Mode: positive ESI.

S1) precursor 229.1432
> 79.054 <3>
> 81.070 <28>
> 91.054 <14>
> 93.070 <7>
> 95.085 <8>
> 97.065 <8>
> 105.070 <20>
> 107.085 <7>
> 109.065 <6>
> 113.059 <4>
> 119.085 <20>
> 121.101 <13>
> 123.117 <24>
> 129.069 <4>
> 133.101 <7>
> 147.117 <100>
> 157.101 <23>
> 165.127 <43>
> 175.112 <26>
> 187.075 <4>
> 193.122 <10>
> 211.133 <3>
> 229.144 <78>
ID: Ion formula C12H21O4+; adduct and structure open. Estimated probability 1.00. Elutes at 3.2 min.
Peak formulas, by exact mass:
  229.144: precursor
  193.122: C12H17O2+ (2 H2O lost)
  175.112: C12H15O+ (3 H2O lost)
  165.127: C11H17O+ (CH2O2 + H2O lost)
  157.101: C12H13+ (H8O4 lost)
  147.117: C11H15+ (CH6O4 lost)
  133.101: C10H13+ (C2H8O4 lost)
  123.117: C9H15+ (C3H6O4 lost)
  121.101: C9H13+ (C3H8O4 lost)
  119.085: C9H11+ (C3H10O4 lost)
  109.065: C7H9O+ (C5H12O3 lost)
  107.085: C8H11+ (C4H10O4 lost)
  105.070: C8H9+ (C4H12O4 lost)
  97.065: C6H9O+ (C6H12O3 lost)
  95.085: C7H11+ (C5H10O4 lost)
  93.070: C7H9+ (C5H12O4 lost)
  91.054: C7H7+ (C5H14O4 lost)
  81.070: C6H9+ (C6H12O4 lost)

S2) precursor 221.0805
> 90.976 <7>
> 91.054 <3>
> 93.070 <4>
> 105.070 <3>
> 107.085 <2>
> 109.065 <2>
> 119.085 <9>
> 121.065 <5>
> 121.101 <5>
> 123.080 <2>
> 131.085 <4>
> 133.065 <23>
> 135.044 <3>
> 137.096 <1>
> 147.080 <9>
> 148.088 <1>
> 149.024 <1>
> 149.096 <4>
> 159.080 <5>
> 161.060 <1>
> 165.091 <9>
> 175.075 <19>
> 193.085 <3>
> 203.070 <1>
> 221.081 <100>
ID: Ion formula C12H13O4+; adduct and structure open. Estimated probability 1.00. Elutes at 3.2 min.
Peak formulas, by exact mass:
  221.081: precursor
  203.070: C12H11O3+ (H2O lost)
  193.085: C11H13O3+ (CO lost)
  175.075: C11H11O2+ (CH2O2 lost)
  165.091: C10H13O2+ (C2O2 lost)
  159.080: C11H11O+ (CH2O3 lost)
  149.096: C10H13O+ (C2O3 lost)
  147.080: C10H11O+ (C2H2O3 lost)
  137.096: C9H13O+ (C3O3 lost)
  135.044: C8H7O2+ (C4H6O2 lost)
  133.065: C9H9O+ (C3H4O3 lost)
  131.085: C10H11+ (C2H2O4 lost)
  123.080: C8H11O+ (C4H2O3 lost)
  121.101: C9H13+ (C3O4 lost)
  121.065: C8H9O+ (C4H4O3 lost)
  119.085: C9H11+ (C3H2O4 lost)
  109.065: C7H9O+ (C5H4O3 lost)
  107.085: C8H11+ (C4H2O4 lost)
  105.070: C8H9+ (C4H4O4 lost)
  93.070: C7H9+ (C5H4O4 lost)
  91.054: C7H7+ (C5H6O4 lost)

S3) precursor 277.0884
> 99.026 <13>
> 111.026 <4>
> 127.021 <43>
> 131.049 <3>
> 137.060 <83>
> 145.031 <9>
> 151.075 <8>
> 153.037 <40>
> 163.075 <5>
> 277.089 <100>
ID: Level 4: C15H17O3S+. Elutes at 3.3 min.
Peak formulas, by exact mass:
  277.089: precursor
  163.075: C10H11O2+ (C5H6OS lost)
  153.037: C8H9OS+ (C7H8O2 lost)
  151.075: C9H11O2+ (C6H6OS lost)
  145.031: C6H9O2S+ (C9H8O lost)
  137.060: C8H9O2+ (C7H8OS lost)
  131.049: C9H7O+ (C6H10O2S lost)
  127.021: C6H7OS+ (C9H10O2 lost)
  111.026: C6H7S+ (C9H10O3 lost)
  99.026: C5H7S+ (C10H10O3 lost)

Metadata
Species: Homo sapiens
Mass spectrometer: Q Exactive
Material: tooth powder
Extract: methanol-water (1:1)
Clinical group: no disease reported
Method: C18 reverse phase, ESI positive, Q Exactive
Study: phase2 1000 teeth
MassIVE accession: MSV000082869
